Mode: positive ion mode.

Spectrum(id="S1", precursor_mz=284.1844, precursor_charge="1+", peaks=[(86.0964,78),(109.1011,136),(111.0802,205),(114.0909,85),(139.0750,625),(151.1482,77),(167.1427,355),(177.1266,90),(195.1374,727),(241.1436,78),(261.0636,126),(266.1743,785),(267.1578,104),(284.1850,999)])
The ion is C15H26NO4+. RT 164 s.
Annotated peaks: 86.0964 = C5H12N+; 109.1011 = C8H13+; 111.0802 = C7H11O+; 114.0909 = C6H12NO+; 139.0750 = C8H11O2+; 151.1482 = C11H19+; 167.1427 = C11H19O+; 177.1266 = C12H17O+; 195.1374 = C12H19O2+; 241.1436 = C13H21O4+; 266.1743 = C15H24NO3+; 267.1578 = C15H23O4+; 284.1850 = C15H26NO4+ (precursor)

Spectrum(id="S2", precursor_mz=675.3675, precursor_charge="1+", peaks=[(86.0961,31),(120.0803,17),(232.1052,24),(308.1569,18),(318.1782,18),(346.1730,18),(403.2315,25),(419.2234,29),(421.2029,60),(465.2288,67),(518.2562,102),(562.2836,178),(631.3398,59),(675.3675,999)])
Likely formula C31H52N6O9 ([M+Na]+, ion C31H52N6NaO9+). RT 170 s.
Annotated peaks: 86.0961 = C5H12N+; 120.0803 = C8H10N+; 232.1052 = C10H15N3NaO2+; 318.1782 = C15H25N3NaO3+; 346.1730 = C16H25N3NaO4+; 518.2562 = C23H37N5NaO7+; 631.3398 = C29H48N6NaO8+; 675.3675 = C31H52N6NaO9+ (precursor)

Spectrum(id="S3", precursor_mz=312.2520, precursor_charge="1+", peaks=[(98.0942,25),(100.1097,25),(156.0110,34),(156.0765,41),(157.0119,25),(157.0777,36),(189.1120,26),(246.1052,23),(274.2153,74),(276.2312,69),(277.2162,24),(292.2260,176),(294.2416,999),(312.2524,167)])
The ion is C18H34NO3+. RT 178 s.
Annotated peaks: 276.2312 = C18H30NO+; 294.2416 = C18H32NO2+; 312.2524 = C18H34NO3+ (precursor)

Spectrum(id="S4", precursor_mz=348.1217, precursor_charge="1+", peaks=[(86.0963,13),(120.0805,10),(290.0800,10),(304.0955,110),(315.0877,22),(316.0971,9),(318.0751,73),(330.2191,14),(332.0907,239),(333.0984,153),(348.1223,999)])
Chelerythrine, C21H18NO4, [M]+, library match (level 2). SMILES COc1ccc2c(c[n+](C)c3c4cc5c(cc4ccc23)OCO5)c1OC. RT 189 s.
Annotated peaks: 290.0800 = C18H12NO3+; 304.0955 = C19H14NO3+; 316.0971 = C20H14NO3+; 318.0751 = C19H12NO4+; 332.0907 = C20H14NO4+; 333.0984 = C20H15NO4+•; 348.1223 = C21H18NO4+ (precursor)

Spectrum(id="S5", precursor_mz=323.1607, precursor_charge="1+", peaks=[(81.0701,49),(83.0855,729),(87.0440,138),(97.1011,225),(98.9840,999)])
Likely formula C14H27O6P ([M+H]+, ion C14H28O6P+). Likely class: Organic phosphoric acids and derivatives. RT 228 s.
Possible structures for C14H27O6P [M+H]+ (probability): 10-Methacryloyloxydecyl dihydrogen phosphate, C=C(C)C(=O)OCCCCCCCCCCOP(=O)(O)O 46%; 10-phosphonooxydecyl but-2-enoate, CC=CC(=O)OCCCCCCCCCCOP(=O)(O)O 10%; 2-phosphonooxydecyl 2-methylprop-2-enoate, C=C(C)C(=O)OCC(CCCCCCCC)OP(=O)(O)O 3%; something else 41%
Annotated peaks: 81.0701 = C6H9+; 83.0855 = C6H11+; 87.0440 = C4H7O2+; 97.1011 = C7H13+; 98.9840 = H4O4P+

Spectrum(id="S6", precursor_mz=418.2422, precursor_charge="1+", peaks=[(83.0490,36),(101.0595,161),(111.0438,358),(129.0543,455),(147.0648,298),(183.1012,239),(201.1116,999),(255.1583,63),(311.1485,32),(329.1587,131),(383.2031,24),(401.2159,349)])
C20H32O8, [M+NH4]+: (AA-BD)2 cylic or an isomer (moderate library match). O=C1CCCCC(=O)OCCCCOC(=O)CCCCC(=O)OCCCCO1. RT 261 s.
Annotated peaks: 83.0490 = C5H7O+; 101.0595 = C5H9O2+; 111.0438 = C6H7O2+; 129.0543 = C6H9O3+; 147.0648 = C6H11O4+; 183.1012 = C10H15O3+; 201.1116 = C10H17O4+; 255.1583 = C14H23O4+; 401.2159 = C20H33O8+

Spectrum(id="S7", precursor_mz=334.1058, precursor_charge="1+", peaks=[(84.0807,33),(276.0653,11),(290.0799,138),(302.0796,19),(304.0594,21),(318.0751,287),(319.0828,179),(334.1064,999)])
The ion is C20H16NO4+. Likely class: Quinolines and derivatives. RT 300 s.
Annotated peaks: 290.0799 = C18H12NO3+; 302.0796 = C19H12NO3+; 304.0594 = C18H10NO4+; 318.0751 = C19H12NO4+; 319.0828 = C19H13NO4+•; 334.1064 = C20H16NO4+ (precursor)

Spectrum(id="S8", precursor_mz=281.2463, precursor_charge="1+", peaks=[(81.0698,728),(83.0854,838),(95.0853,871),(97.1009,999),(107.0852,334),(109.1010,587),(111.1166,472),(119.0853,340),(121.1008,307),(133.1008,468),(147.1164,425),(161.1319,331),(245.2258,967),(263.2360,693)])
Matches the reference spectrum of FA 18:2: C18H32O2, ion [M+H]+. RT 321 s.
Annotated peaks: 81.0698 = C6H9+; 83.0854 = C6H11+; 95.0853 = C7H11+; 97.1009 = C7H13+; 107.0852 = C8H11+; 109.1010 = C8H13+; 111.1166 = C8H15+; 119.0853 = C9H11+; 121.1008 = C9H13+; 133.1008 = C10H13+; 147.1164 = C11H15+; 245.2258 = C18H29+; 263.2360 = C18H31O+

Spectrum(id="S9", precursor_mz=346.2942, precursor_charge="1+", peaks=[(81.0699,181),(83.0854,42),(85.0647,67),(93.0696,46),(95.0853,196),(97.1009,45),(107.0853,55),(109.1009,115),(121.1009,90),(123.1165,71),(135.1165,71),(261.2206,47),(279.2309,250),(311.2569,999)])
Likely formula C19H36O4 ([M+NH4]+, ion C19H40NO4+). RT 339 s.
Annotated peaks: 81.0699 = C6H9+; 83.0854 = C6H11+; 85.0647 = C5H9O+; 93.0696 = C7H9+; 95.0853 = C7H11+; 97.1009 = C7H13+; 107.0853 = C8H11+; 109.1009 = C8H13+; 121.1009 = C9H13+; 123.1165 = C9H15+; 135.1165 = C10H15+; 261.2206 = C18H29O+; 279.2309 = C18H31O2+; 311.2569 = C19H35O3+

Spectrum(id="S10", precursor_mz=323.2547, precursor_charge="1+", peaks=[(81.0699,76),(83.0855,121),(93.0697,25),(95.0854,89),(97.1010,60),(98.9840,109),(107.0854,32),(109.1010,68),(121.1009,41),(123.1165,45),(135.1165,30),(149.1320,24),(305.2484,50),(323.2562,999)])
The ion is C20H35O3+. RT 339 s.
Annotated peaks: 81.0699 = C6H9+; 83.0855 = C6H11+; 93.0697 = C7H9+; 95.0854 = C7H11+; 97.1010 = C7H13+; 107.0854 = C8H11+; 109.1010 = C8H13+; 121.1009 = C9H13+; 123.1165 = C9H15+; 135.1165 = C10H15+; 149.1320 = C11H17+; 323.2562 = C20H35O3+ (precursor)

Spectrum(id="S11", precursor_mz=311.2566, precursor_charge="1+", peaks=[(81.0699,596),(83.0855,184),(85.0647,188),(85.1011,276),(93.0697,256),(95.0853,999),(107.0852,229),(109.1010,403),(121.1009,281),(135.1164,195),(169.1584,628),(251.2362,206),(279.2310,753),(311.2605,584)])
Level 3: related to the [M+H-H2O]+ ion of 8-hydroxy-8-(3-octyloxiran-2-yl)octanoic acid, CCCCCCCCC1OC1C(O)CCCCCCC(=O)O, with +CH2 (+14.0157 Da). Ion formula C19H35O3+. Treat the relationship as a lead only. May be an in-source fragment of S9. RT 340 s.
Annotated peaks: 81.0699 = C6H9+; 83.0855 = C6H11+; 85.0647 = C5H9O+; 85.1011 = C6H13+; 93.0697 = C7H9+; 95.0853 = C7H11+; 107.0852 = C8H11+; 109.1010 = C8H13+; 121.1009 = C9H13+; 135.1164 = C10H15+; 169.1584 = C11H21O+; 251.2362 = C17H31O+; 279.2310 = C18H31O2+; 311.2605 = C19H35O3+ (precursor)

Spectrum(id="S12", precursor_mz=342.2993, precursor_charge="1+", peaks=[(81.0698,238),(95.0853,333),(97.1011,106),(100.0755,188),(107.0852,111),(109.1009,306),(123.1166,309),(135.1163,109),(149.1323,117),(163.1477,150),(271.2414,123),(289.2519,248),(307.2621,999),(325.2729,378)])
The ion is C20H40NO3+. RT 343 s.
Annotated peaks: 81.0698 = C6H9+; 95.0853 = C7H11+; 97.1011 = C7H13+; 107.0852 = C8H11+; 109.1009 = C8H13+; 123.1166 = C9H15+; 135.1163 = C10H15+; 149.1323 = C11H17+; 163.1477 = C12H19+; 271.2414 = C20H31+; 289.2519 = C20H33O+; 307.2621 = C20H35O2+; 325.2729 = C20H37O3+

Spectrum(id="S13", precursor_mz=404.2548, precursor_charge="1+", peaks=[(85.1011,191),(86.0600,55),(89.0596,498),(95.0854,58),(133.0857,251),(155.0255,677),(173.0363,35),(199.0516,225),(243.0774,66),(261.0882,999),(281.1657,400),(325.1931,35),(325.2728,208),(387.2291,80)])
The ion is C21H39ClNO4+. RT 353 s.
Annotated peaks: 85.1011 = C6H13+; 95.0854 = C7H11+; 155.0255 = C8H8ClO+; 199.0516 = C10H12ClO2+; 261.0882 = C12H18ClO4+; 325.2728 = C20H37O3+; 387.2291 = C21H36ClO4+

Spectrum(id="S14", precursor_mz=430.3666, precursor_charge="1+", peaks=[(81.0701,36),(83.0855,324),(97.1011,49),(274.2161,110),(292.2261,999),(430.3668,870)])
The ion is C28H48NO2+. RT 353 s.
Annotated peaks: 83.0855 = C6H11+; 97.1011 = C7H13+; 274.2161 = C18H28NO+; 292.2261 = C18H30NO2+; 430.3668 = C28H48NO2+ (precursor)

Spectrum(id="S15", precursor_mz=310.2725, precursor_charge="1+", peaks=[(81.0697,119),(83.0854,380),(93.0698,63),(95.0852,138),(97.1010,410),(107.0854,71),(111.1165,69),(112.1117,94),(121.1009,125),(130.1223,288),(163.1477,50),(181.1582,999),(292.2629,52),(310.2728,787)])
The ion is C19H36NO2+. RT 355 s.
Annotated peaks: 81.0697 = C6H9+; 83.0854 = C6H11+; 93.0698 = C7H9+; 95.0852 = C7H11+; 97.1010 = C7H13+; 107.0854 = C8H11+; 111.1165 = C8H15+; 112.1117 = C7H14N+; 121.1009 = C9H13+; 130.1223 = C7H16NO+; 163.1477 = C12H19+; 181.1582 = C12H21O+; 292.2629 = C19H34NO+; 310.2728 = C19H36NO2+ (precursor)

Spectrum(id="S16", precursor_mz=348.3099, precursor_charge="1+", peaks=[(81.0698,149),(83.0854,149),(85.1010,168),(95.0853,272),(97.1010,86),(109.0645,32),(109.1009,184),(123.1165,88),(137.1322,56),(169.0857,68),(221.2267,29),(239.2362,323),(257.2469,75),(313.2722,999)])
Level 3: C19H38O4 | [M+NH4]+ | MG 16:0 or isomer. Belongs to monoacylglycerol. RT 380 s.
Annotated peaks: 81.0698 = C6H9+; 83.0854 = C6H11+; 85.1010 = C6H13+; 95.0853 = C7H11+; 97.1010 = C7H13+; 109.1009 = C8H13+; 123.1165 = C9H15+; 137.1322 = C10H17+; 221.2267 = C16H29+; 239.2362 = C16H31O+; 257.2469 = C16H33O2+; 313.2722 = C19H37O3+

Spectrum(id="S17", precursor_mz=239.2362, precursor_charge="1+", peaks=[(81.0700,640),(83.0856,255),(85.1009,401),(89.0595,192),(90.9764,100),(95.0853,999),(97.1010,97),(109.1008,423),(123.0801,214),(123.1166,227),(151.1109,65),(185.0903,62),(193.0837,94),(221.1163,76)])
The ion is C16H31O+. Likely class: Fatty Acyls. RT 380 s.
Annotated peaks: 81.0700 = C6H9+; 83.0856 = C6H11+; 85.1009 = C6H13+; 95.0853 = C7H11+; 97.1010 = C7H13+; 109.1008 = C8H13+; 123.1166 = C9H15+

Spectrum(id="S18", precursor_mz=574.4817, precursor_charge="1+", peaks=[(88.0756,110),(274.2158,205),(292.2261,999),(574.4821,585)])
Tentative composition C36H64NO4+. RT 396 s.
Annotated peaks: 88.0756 = C4H10NO+; 274.2158 = C18H28NO+; 292.2261 = C18H30NO2+; 574.4821 = C36H64NO4+ (precursor)

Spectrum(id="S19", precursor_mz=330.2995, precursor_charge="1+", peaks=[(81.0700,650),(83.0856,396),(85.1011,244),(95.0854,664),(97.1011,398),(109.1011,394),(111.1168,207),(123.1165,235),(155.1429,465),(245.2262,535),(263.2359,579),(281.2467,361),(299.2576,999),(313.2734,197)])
The ion is C19H40NO3+. Likely class: Fatty Acyls. RT 399 s.
Annotated peaks: 81.0700 = C6H9+; 83.0856 = C6H11+; 85.1011 = C6H13+; 95.0854 = C7H11+; 97.1011 = C7H13+; 109.1011 = C8H13+; 111.1168 = C8H15+; 123.1165 = C9H15+; 155.1429 = C10H19O+; 245.2262 = C18H29+; 263.2359 = C18H31O+; 281.2467 = C18H33O2+; 299.2576 = C18H35O3+; 313.2734 = C19H37O3+

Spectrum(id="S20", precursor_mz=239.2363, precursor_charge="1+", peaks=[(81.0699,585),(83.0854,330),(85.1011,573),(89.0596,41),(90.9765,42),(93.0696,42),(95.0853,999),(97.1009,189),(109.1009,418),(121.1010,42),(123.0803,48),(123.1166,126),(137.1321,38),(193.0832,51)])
The ion is C16H31O+. RT 402 s.
Annotated peaks: 81.0699 = C6H9+; 83.0854 = C6H11+; 85.1011 = C6H13+; 93.0696 = C7H9+; 95.0853 = C7H11+; 97.1009 = C7H13+; 109.1009 = C8H13+; 121.1010 = C9H13+; 123.1166 = C9H15+

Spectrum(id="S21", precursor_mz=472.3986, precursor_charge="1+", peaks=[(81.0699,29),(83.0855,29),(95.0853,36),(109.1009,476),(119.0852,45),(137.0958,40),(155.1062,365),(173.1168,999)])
Precursor ion composition C27H54NO5+; no structure assigned. RT 414 s.
Annotated peaks: 109.1009 = C8H13+; 119.0852 = C9H11+; 137.0958 = C9H13O+; 155.1062 = C9H15O2+; 173.1168 = C9H17O3+

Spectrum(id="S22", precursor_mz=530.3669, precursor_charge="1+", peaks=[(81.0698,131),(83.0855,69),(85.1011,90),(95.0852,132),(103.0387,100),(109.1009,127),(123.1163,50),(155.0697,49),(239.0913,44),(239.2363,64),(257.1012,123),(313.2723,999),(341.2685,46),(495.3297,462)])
Likely formula C28H48O8 ([M+NH4]+, ion C28H52NO8+). RT 416 s.
Annotated peaks: 81.0698 = C6H9+; 83.0855 = C6H11+; 85.1011 = C6H13+; 95.0852 = C7H11+; 103.0387 = C4H7O3+; 109.1009 = C8H13+; 123.1163 = C9H15+; 155.0697 = C8H11O3+; 239.0913 = C12H15O5+; 239.2363 = C16H31O+; 257.1012 = C12H17O6+; 313.2723 = C19H37O3+; 341.2685 = C20H37O4+; 495.3297 = C28H47O7+

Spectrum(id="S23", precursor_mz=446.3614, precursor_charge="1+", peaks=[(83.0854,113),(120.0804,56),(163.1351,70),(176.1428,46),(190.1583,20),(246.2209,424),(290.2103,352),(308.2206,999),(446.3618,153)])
Tentative composition C28H48NO3+. RT 418 s.
Annotated peaks: 83.0854 = C6H11+; 120.0804 = C8H10N+; 176.1428 = C12H18N+; 246.2209 = C17H28N+; 290.2103 = C18H28NO2+; 308.2206 = C18H30NO3+; 446.3618 = C28H48NO3+ (precursor)

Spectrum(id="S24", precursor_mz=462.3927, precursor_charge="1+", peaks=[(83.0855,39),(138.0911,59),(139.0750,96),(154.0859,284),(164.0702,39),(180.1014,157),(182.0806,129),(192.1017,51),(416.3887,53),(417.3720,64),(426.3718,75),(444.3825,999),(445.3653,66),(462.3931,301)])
The ion is C29H52NO3+. RT 440 s.
Annotated peaks: 138.0911 = C8H12NO+; 139.0750 = C8H11O2+; 154.0859 = C8H12NO2+; 180.1014 = C10H14NO2+; 182.0806 = C9H12NO3+; 192.1017 = C11H14NO2+; 416.3887 = C28H50NO+; 417.3720 = C28H49O2+; 426.3718 = C29H48NO+; 444.3825 = C29H50NO2+; 445.3653 = C29H49O3+; 462.3931 = C29H52NO3+ (precursor)

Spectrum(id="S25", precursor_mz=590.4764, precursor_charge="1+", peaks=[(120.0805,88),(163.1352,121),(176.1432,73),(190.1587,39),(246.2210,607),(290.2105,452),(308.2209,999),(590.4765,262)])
The ion is C36H64NO5+. RT 450 s.
Annotated peaks: 120.0805 = C8H10N+; 163.1352 = C11H17N+•; 176.1432 = C12H18N+; 246.2210 = C17H28N+; 290.2105 = C18H28NO2+; 308.2209 = C18H30NO3+; 590.4765 = C36H64NO5+ (precursor)

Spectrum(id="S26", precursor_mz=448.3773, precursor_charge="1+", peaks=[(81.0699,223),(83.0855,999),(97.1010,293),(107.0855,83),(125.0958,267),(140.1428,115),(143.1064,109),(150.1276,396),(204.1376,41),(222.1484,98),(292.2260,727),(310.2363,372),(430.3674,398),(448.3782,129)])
Likely formula C28H49NO3 ([M+H]+, ion C28H50NO3+). RT 450 s.
Annotated peaks: 81.0699 = C6H9+; 83.0855 = C6H11+; 97.1010 = C7H13+; 107.0855 = C8H11+; 125.0958 = C8H13O+; 140.1428 = C9H18N+; 143.1064 = C8H15O2+; 150.1276 = C10H16N+; 204.1376 = C13H18NO+; 222.1484 = C13H20NO2+; 292.2260 = C18H30NO2+; 310.2363 = C18H32NO3+; 430.3674 = C28H48NO2+; 448.3782 = C28H50NO3+ (precursor)

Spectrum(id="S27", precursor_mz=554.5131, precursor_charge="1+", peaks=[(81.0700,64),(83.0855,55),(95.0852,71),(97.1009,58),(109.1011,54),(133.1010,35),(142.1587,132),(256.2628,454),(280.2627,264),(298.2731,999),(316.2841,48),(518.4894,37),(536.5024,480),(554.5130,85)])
Likely formula C34H67NO4 ([M+H]+, ion C34H68NO4+). RT 452 s.
Annotated peaks: 81.0700 = C6H9+; 83.0855 = C6H11+; 95.0852 = C7H11+; 97.1009 = C7H13+; 109.1011 = C8H13+; 142.1587 = C9H20N+; 256.2628 = C16H34NO+; 280.2627 = C18H34NO+; 298.2731 = C18H36NO2+; 316.2841 = C18H38NO3+; 536.5024 = C34H66NO3+; 554.5130 = C34H68NO4+ (precursor)

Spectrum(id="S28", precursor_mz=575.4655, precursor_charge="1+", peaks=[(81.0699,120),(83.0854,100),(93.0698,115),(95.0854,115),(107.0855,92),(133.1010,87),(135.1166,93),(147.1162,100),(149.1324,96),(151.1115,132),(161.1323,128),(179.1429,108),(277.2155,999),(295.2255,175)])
Formula only (level 4): ion C36H63O5+; adduct uncertain. RT 457 s.
Annotated peaks: 81.0699 = C6H9+; 83.0854 = C6H11+; 93.0698 = C7H9+; 95.0854 = C7H11+; 107.0855 = C8H11+; 133.1010 = C10H13+; 135.1166 = C10H15+; 147.1162 = C11H15+; 149.1324 = C11H17+; 151.1115 = C10H15O+; 161.1323 = C12H17+; 179.1429 = C12H19O+; 277.2155 = C18H29O2+; 295.2255 = C18H31O3+

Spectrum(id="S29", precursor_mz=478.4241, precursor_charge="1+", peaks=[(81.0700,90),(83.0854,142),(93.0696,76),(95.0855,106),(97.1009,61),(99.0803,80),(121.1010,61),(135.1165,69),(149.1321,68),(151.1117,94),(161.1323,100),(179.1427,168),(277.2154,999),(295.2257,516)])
Tentative composition C30H56NO3+. RT 457 s.
Annotated peaks: 81.0700 = C6H9+; 83.0854 = C6H11+; 93.0696 = C7H9+; 95.0855 = C7H11+; 97.1009 = C7H13+; 99.0803 = C6H11O+; 121.1010 = C9H13+; 135.1165 = C10H15+; 149.1321 = C11H17+; 151.1117 = C10H15O+; 161.1323 = C12H17+; 179.1427 = C12H19O+; 277.2154 = C18H29O2+; 295.2257 = C18H31O3+

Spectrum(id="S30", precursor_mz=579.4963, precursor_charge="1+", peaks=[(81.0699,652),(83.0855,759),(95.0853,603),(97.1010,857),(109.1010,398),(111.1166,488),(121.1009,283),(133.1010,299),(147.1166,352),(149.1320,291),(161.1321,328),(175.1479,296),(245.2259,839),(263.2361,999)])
Tentative composition C36H67O5+. RT 459 s.
Annotated peaks: 81.0699 = C6H9+; 83.0855 = C6H11+; 95.0853 = C7H11+; 97.1010 = C7H13+; 109.1010 = C8H13+; 111.1166 = C8H15+; 121.1009 = C9H13+; 133.1010 = C10H13+; 147.1166 = C11H15+; 149.1320 = C11H17+; 161.1321 = C12H17+; 175.1479 = C13H19+; 245.2259 = C18H29+; 263.2361 = C18H31O+

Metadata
Sample origin: Homo sapiens
MS platform: Q Exactive
Preparation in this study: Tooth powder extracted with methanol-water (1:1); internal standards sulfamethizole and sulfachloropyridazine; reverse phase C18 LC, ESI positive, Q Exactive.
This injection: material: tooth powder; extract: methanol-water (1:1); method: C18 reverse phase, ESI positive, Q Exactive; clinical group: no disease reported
Title: phase2 1000 teeth
Repository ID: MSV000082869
